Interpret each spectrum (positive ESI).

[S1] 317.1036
(55.0188 120) = C3H3O+; (55.0538 108) = C4H7+; (67.0549 52) = C5H7+; (68.9965 59) = C3HO2+; (69.0337 999) = C4H5O+; (70.0350 41); (77.0394 92) = C6H5+; (91.0539 206) = C7H7+; (115.0539 52) = C9H7+; (119.0486 228) = C8H7O+; (123.0432 919) = C7H7O2+; (147.0441 305) = C9H7O2+; (161.0602 83) = C10H9O2+; (165.0544 480) = C9H9O3+
Result: C17H17O6+; most likely C17H16O6 as [M+H]+. No structure assigned. RT 176 s.

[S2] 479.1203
(45.0347 60); (55.0184 59) = C3H3O+; (61.0289 52) = C2H5O2+; (69.0344 98) = C4H5O+; (81.0349 59); (85.0285 182) = C4H5O2+; (97.0279 69) = C5H5O2+; (127.0387 65) = C6H7O3+; (153.0199 79); (257.0445 107) = C14H9O5+; (274.0469 91); (285.0404 84) = C15H9O6+; (302.0424 414) = C15H10O7+•; (317.0660 999) = C16H13O7+
Result: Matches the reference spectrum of Isorhamnetin-3-O-glucoside. Formula C22H22O12, ion [M+H]+, structure COc1cc(-c2oc3cc(O)cc(O)c3c(=O)c2OC2OC(CO)C(O)C(O)C2O)ccc1O. Regioisomers cannot be ruled out by MS2. RT 190 s.

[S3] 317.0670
(55.0183 437) = C3H3O+; (65.0374 238); (69.0334 679) = C4H5O+; (77.0377 258) = C6H5+; (91.0524 320); (109.0665 228); (112.0855 320); (123.0449 999) = C7H7O2+; (137.0596 387) = C8H9O2+; (147.0429 243); (153.0187 509) = C7H5O4+; (229.0496 423) = C13H9O4+ (loss of C3H4O3); (241.0456 229); (260.0340 323)
Result: Ion formula C16H13O7+; adduct and structure open. RT 190 s.

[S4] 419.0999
(45.0338 79) = C2H5O+; (55.0180 109) = C3H3O+; (57.0342 195) = C3H5O+; (69.0328 48) = C4H5O+; (71.0136 46) = C3H3O2+; (73.0288 133) = C3H5O2+; (85.0283 63) = C4H5O2+; (107.0490 383) = C7H7O+; (121.0281 59) = C7H5O2+; (153.0184 136) = C7H5O4+; (213.0543 52) = C13H9O3+; (267.0651 83); (287.0556 999) = C15H11O6+; (288.0590 83)
Result: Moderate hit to Juglanin, c1(=O)c(OC2OC(CO)C(O)C2O)c(-c2ccc(O)cc2)oc2cc(O)cc(O)c12; C20H18O10 as [M+H]+. The formula is firmer than the structure. Ambiguous: Kaempferol-3-O-arabinoside (O=c1c(OC2OCC(O)C(O)C2O)c(-c2ccc(O)cc2)oc2cc(O)cc(O)c12) fits too. (Phenylpropanoids and polyketides > Flavonoids). RT 195 s.

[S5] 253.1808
(41.0387 999) = C3H5+; (43.0185 979) = C2H3O+; (43.0544 698) = C3H7+; (55.0548 472) = C4H7+; (67.0549 246) = C5H7+; (69.0694 255) = C5H9+; (77.0390 252) = C6H5+; (79.0546 206) = C6H7+; (81.0698 326) = C6H9+; (91.0547 315) = C7H7+; (93.0705 149) = C7H9+; (95.0842 166); (105.0705 151) = C8H9+; (115.0541 238) = C9H7+
Result: C15H25O3+; most likely C15H24O3 as [M+H]+. No structure assigned. RT 200 s.

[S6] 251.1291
(41.0393 678) = C3H5+; (43.0182 795) = C2H3O+; (43.0548 999) = C3H7+; (45.0338 317) = C2H5O+; (53.0389 305) = C4H5+; (67.0544 404) = C5H7+; (77.0388 352) = C6H5+; (79.0536 689) = C6H7+; (80.0617 321); (81.0709 346) = C6H9+; (91.0548 646) = C7H7+; (95.0502 308) = C6H7O+; (105.0695 326) = C8H9+; (129.0696 330) = C10H9+
Result: C14H19O4+; most likely C14H18O4 as [M+H]+. No structure assigned. RT 205 s.

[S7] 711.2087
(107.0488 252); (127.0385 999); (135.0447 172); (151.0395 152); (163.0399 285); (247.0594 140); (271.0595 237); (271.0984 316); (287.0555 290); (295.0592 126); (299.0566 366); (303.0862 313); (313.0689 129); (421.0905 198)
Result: Unknown. RT 213 s.

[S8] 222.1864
(46.0659 369) = C2H8N+; (59.0734 278); (67.0528 317); (68.0582 510); (91.0546 999) = C7H7+; (104.0613 250) = C8H8+•; (105.0693 207) = C8H9+; (107.0846 249); (119.0855 583) = C9H11+; (131.0894 225); (133.1008 323) = C10H13+ (loss of C4H11NO); (134.1083 429) = C10H14+•; (137.0971 251) = C9H13O+ (loss of C5H11N); (146.0621 203)
Result: Ion formula C14H24NO+; adduct and structure open. RT 217 s.

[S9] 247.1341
(43.0182 547) = C2H3O+; (55.0181 188) = C3H3O+; (67.0552 224) = C5H7+; (77.0390 242) = C6H5+; (79.0552 173) = C6H7+; (91.0546 999) = C7H7+; (93.0700 334) = C7H9+; (105.0701 224) = C8H9+; (115.0548 300) = C9H7+; (117.0695 236) = C9H9+; (119.0861 198) = C9H11+; (143.0859 552) = C11H11+; (153.0700 275) = C12H9+ (loss of C3H10O3); (171.0816 287)
Result: Ion formula C15H19O3+; adduct and structure open. RT 218 s.

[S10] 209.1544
(41.0392 776) = C3H5+; (43.0175 601) = C2H3O+; (63.0229 382) = C5H3+; (65.0389 754) = C5H5+; (69.0323 327); (77.0394 999) = C6H5+; (78.0464 295) = C6H6+•; (79.0542 973) = C6H7+; (81.0686 386); (83.0491 346) = C5H7O+; (91.0546 439) = C7H7+; (105.0699 374) = C8H9+; (109.0658 589) = C7H9O+; (117.0746 349)
Result: Ion formula C13H21O2+; adduct and structure open. RT 231 s.

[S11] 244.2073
(144.0818 98) = C10H10N+; (145.0884 47); (158.0980 113); (160.1131 80) = C11H14N+ (loss of C6H12); (172.1129 999) = C12H14N+ (loss of C5H12); (173.1205 163) = C12H15N+•; (186.1297 88); (214.1595 54) = C15H20N+ (loss of C2H6); (228.1753 66) = C16H22N+ (loss of CH4); (229.1828 54); (244.2075 245) = C17H26N+ precursor
Result: Ion formula C17H26N+; adduct and structure open. RT 240 s.

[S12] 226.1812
(43.0181 304) = C2H3O+; (43.0553 112); (44.0212 101); (53.0374 97); (55.0549 999) = C4H7+; (72.9377 142); (79.0531 183); (81.0684 194); (82.0725 141); (86.9534 140); (91.0542 424) = C7H7+; (98.9362 138); (161.0216 148); (209.0346 120)
Result: Ion formula C13H24NO2+; adduct and structure open. RT 252 s.

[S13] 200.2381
(41.0394 382) = C3H5+; (43.0546 999) = C3H7+; (44.0504 89) = C2H6N+; (57.0700 118) = C4H9+; (72.9369 46)
Result: Ion formula C13H30N+; adduct and structure open. Likely class: Organonitrogen compounds. RT 255 s.

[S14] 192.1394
(44.0134 100) = CH2NO+; (65.0384 172) = C5H5+; (91.0545 999) = C7H7+
Result: C12H18NO+; most likely C12H17NO as [M+H]+. No structure assigned. RT 266 s.
Chance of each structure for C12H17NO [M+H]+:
0.32 DEET, CCN(CC)C(=O)c1cccc(C)c1
0.68 other

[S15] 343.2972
(43.0542 437) = C3H7+; (45.0340 82); (46.0642 46); (55.0542 98) = C4H7+; (56.0489 44); (57.0698 999) = C4H9+; (58.0649 227) = C3H8N+; (71.0858 320) = C5H11+; (72.0808 106); (83.0845 69); (109.1003 55) = C8H13+; (157.0400 46); (163.1479 48); (240.2294 74)
Result: C19H38N2O3, [M+H]+: Lauramidopropyl betaine or an isomer (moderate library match). CCCCCCCCCCCC(=O)NCCC[N+](C)(C)CC(=O)[O-] Chain, branch and double-bond positions are not determined. Class: Organic acids and derivatives / Carboxylic acids and derivatives. RT 283 s.

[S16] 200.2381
(41.0392 672) = C3H5+; (43.0547 999) = C3H7+; (55.9334 50); (57.0703 228) = C4H9+
Result: Ion formula C13H30N+; adduct and structure open. Likely class: Organonitrogen compounds. RT 289 s.

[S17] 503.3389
(93.0703 424) = C7H9+; (95.0853 652) = C7H11+; (105.0695 488) = C8H9+; (107.0852 608) = C8H11+; (119.0850 999) = C9H11+; (121.1012 547) = C9H13+; (131.0855 471) = C10H11+; (133.1005 585) = C10H13+; (135.1175 408) = C10H15+; (145.1011 439) = C11H13+; (159.1162 408) = C12H15+; (185.1328 533) = C14H17+; (187.1476 572) = C14H19+; (199.1479 402) = C15H19+
Result: Ion formula C30H47O6+; adduct and structure open. RT 297 s.

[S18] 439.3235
(69.0698 326) = C5H9+; (79.0538 448) = C6H7+; (81.0701 400) = C6H9+; (91.0542 325) = C7H7+; (95.0849 634) = C7H11+; (105.0698 640) = C8H9+; (107.0852 933) = C8H11+; (119.0852 990) = C9H11+; (121.0994 301); (131.0858 460) = C10H11+; (133.1006 999) = C10H13+; (145.1011 527) = C11H13+; (159.1164 268) = C12H15+; (187.1475 506) = C14H19+
Result: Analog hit: Dehydroeburicoic acid | C=C(CCC(C(=O)O)C1CCC2(C)C3=CCC4C(C)(CCC(O)C4(C)C)C3=CCC12C)C(C)C | [M+H]+ | delta -30.0470 | -C2H6. So [M+H]+ of C29H42O3. Treat the relationship as a lead only. RT 311 s.

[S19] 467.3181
(81.0695 417) = C6H9+; (95.0854 515) = C7H11+; (107.0857 506) = C8H11+; (119.0851 999) = C9H11+; (121.1004 371) = C9H13+; (131.0858 458) = C10H11+; (133.1016 401) = C10H13+; (145.1020 508) = C11H13+; (157.1005 368) = C12H13+; (159.1174 504) = C12H15+; (161.1332 504) = C12H17+; (175.1482 363) = C13H19+; (187.1480 778) = C14H19+; (201.1637 407) = C15H21+
Result: Level 3: related to the [M+H-H2O]+ ion of Asiatic Acid, CC1CCC2(C(=O)O)CCC3(C)C(=CCC4C5(C)CC(O)C(O)C(C)(CO)C5CCC43C)C2C1C, with -H4 (-4.0313 Da). Ion formula C30H43O4+. Treat the relationship as a lead only. RT 312 s.

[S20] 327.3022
(42.0342 85) = C2H4N+; (44.0498 87) = C2H6N+; (56.0502 405) = C3H6N+; (58.0656 999) = C3H8N+; (70.0645 46) = C4H8N+; (71.0866 40); (72.0813 209) = C4H10N+; (98.9854 42)
Result: Ion formula C19H39N2O2+; adduct and structure open. RT 315 s.

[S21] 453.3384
(95.0852 512) = C7H11+; (105.0695 349) = C8H9+; (107.0856 859) = C8H11+; (119.0857 580) = C9H11+; (121.1011 613) = C9H13+; (133.1018 528) = C10H13+; (145.1015 999) = C11H13+; (161.1328 497) = C12H17+; (175.1489 837) = C13H19+; (177.1644 507) = C13H21+; (187.1485 562) = C14H19+; (189.1651 409); (201.1639 767) = C15H21+; (205.1580 561) = C14H21O+
Result: Ion formula C30H45O3+; adduct and structure open. RT 321 s.

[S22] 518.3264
(45.0581 92); (60.0823 244); (79.0535 78) = C6H7+; (86.0954 369); (91.0551 48) = C7H7+; (98.9839 57) = H4O4P+; (104.1076 999) = C5H14NO+; (124.9997 280) = C2H6O4P+; (166.0652 45) = C12H8N+; (178.0919 42); (184.0741 948) = C5H15NO4P+; (245.1571 51); (295.0612 59); (317.1346 40)
Result: [M+H]+ of LPC 18:3, C26H48NO7P (rule-based lipid annotation). Double-bond position and branching are not determined. RT 335 s.

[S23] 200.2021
(41.0389 487) = C3H5+; (43.0546 999) = C3H7+; (44.0132 239) = CH2NO+; (44.0501 81) = C2H6N+; (55.0175 55) = C3H3O+; (55.0546 123) = C4H7+; (57.0702 207) = C4H9+; (72.0449 44) = C3H6NO+
Result: C12H26NO+; most likely C12H25NO as [M+H]+. No structure assigned. RT 345 s.
Chance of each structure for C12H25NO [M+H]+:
0.10 Dodecanamide, CCCCCCCCCCCC(N)=O
0.90 other

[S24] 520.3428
(60.0810 76) = C3H10N+; (86.0966 310) = C5H12N+; (124.9997 153) = C2H6O4P+; (184.0739 999) = C5H15NO4P+
Result: lysophosphatidylcholine; LPC 18:2; C26H50NO7P; [M+H]+. RT 346 s.

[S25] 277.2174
(41.0383 297) = C3H5+; (43.0536 232) = C3H7+; (45.0333 421) = C2H5O+; (55.0547 599) = C4H7+; (57.0711 183); (67.0537 232) = C5H7+; (68.0583 141); (69.0700 187) = C5H9+; (77.0383 390) = C6H5+; (79.0542 953) = C6H7+; (81.0698 412) = C6H9+; (91.0543 999) = C7H7+; (93.0699 518) = C7H9+; (157.1025 197)
Result: Ion formula C18H29O2+; adduct and structure open. RT 349 s.

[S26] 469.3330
(93.0698 464) = C7H9+; (95.0857 745) = C7H11+; (105.0704 716) = C8H9+; (107.0861 770) = C8H11+; (109.1015 686) = C8H13+; (119.0848 686) = C9H11+; (121.1019 999) = C9H13+; (131.0855 471) = C10H11+; (133.1010 490) = C10H13+; (135.1168 471) = C10H15+; (147.1155 477); (175.1497 413); (187.1501 484); (189.1650 576)
Result: Ion formula C30H45O4+; adduct and structure open. Likely class: Prenol lipids. RT 357 s.

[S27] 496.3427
(57.0701 62) = C4H9+; (60.0808 151) = C3H10N+; (86.0966 568) = C5H12N+; (104.1071 875) = C5H14NO+; (124.9996 252) = C2H6O4P+; (166.0623 51) = C5H13NO3P+; (184.0737 999) = C5H15NO4P+
Result: Level 3: LPC 16:0 | C24H50NO7P | [M+H]+. Branching and the place of the chain on the backbone are not determined. RT 366 s.

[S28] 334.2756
(41.0394 463) = C3H5+; (43.0179 999) = C2H3O+; (43.0538 649) = C3H7+; (45.0339 707) = C2H5O+; (69.0697 461) = C5H9+; (72.0425 416); (77.0388 448) = C6H5+; (81.0698 699) = C6H9+; (83.0866 402) = C6H11+; (95.0498 872) = C6H7O+; (109.0649 724) = C7H9O+; (109.1015 349) = C8H13+; (133.1015 338) = C10H13+; (165.1266 497) = C11H17O+
Result: Ion formula C21H36NO2+; adduct and structure open. RT 369 s.
Chance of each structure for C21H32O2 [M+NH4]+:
0.19 pregnenolone, CC(=O)C1CCC2C3CC=C4CC(O)CCC4(C)C3CCC12C
0.05 Hexahydrocannabinol, CCCCCc1cc(O)c2c(c1)OC(C)(C)C1CCC(C)CC21
0.04 cannbigerol, CCCCCc1cc(O)c(CC=C(C)CCC=C(C)C)c(O)c1
0.72 other

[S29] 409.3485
(69.0702 450) = C5H9+; (79.0544 300) = C6H7+; (81.0703 413) = C6H9+; (93.0705 512) = C7H9+; (95.0855 999) = C7H11+; (105.0705 371) = C8H9+; (107.0859 973) = C8H11+; (109.1014 277) = C8H13+; (119.0852 582) = C9H11+; (121.1018 848) = C9H13+; (133.1020 483) = C10H13+; (145.1017 370) = C11H13+; (147.1174 306) = C11H15+; (149.1340 279)
Result: Level 3: related to the [M+H-H2O]+ ion of Dipterocarpol, CC(C)=CCCC(C)(O)C1CCC2(C)C1CCC1C3(C)CCC(=O)C(C)(C)C3CCC12C, with -CH4 (-16.0313 Da). That gives C29H45O+. The formula is firmer than the structure. RT 375 s.

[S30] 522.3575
(60.0814 143) = C3H10N+; (81.0705 63) = C6H9+; (86.0968 396) = C5H12N+; (104.1072 714) = C5H14NO+; (124.9999 215) = C2H6O4P+; (166.0631 59) = C5H13NO3P+; (184.0737 999) = C5H15NO4P+
Result: Fragments are those of a lysophosphatidylcholine. Mass fits LPC 18:1, C26H52NO7P, as [M+H]+. RT 377 s.

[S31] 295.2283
(42.0420 220); (43.0182 154) = C2H3O+; (43.0551 219) = C3H7+; (53.0387 999) = C4H5+; (55.0557 712); (67.0550 597) = C5H7+; (69.0704 596) = C5H9+; (71.0491 170) = C4H7O+; (79.0538 301) = C6H7+; (81.0344 666) = C5H5O+; (81.0694 404) = C6H9+; (93.0702 161) = C7H9+; (109.1001 163); (118.0795 338)
Result: C18H31O3+; most likely C18H30O3 as [M+H]+. No structure assigned. RT 380 s.

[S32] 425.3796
(43.0536 219) = C3H7+; (67.0538 320) = C5H7+; (69.0701 245) = C5H9+; (79.0542 454) = C6H7+; (81.0693 342) = C6H9+; (83.0863 394) = C6H11+; (93.0699 294) = C7H9+; (95.0854 999) = C7H11+; (105.0703 245) = C8H9+; (107.0863 421) = C8H11+; (108.0871 342); (121.1014 280) = C9H13+; (123.1167 211) = C9H15+; (151.1059 238)
Result: Ion formula C30H49O+; adduct and structure open. RT 398 s.

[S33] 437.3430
(55.0547 999) = C4H7+; (69.0698 332) = C5H9+; (79.0540 435) = C6H7+; (95.0866 417); (105.0679 360); (107.0858 889) = C8H11+; (109.1018 837) = C8H13+; (119.0844 949); (131.0850 662) = C10H11+; (133.1015 477) = C10H13+; (147.1171 468) = C11H15+; (159.1167 408) = C12H15+; (161.1336 376) = C12H17+; (175.1479 481) = C13H19+
Result: Ion formula C30H45O2+; adduct and structure open. Likely class: Prenol lipids. RT 404 s.

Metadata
Run type: pooled QC
Method: positive ESI, C18, iterative data-dependent MS/MS, collision energy 40 eV
Title: Apple Fruit Methanolic Extraction of Metabolites - Data Dependent LC-MSMS
MassIVE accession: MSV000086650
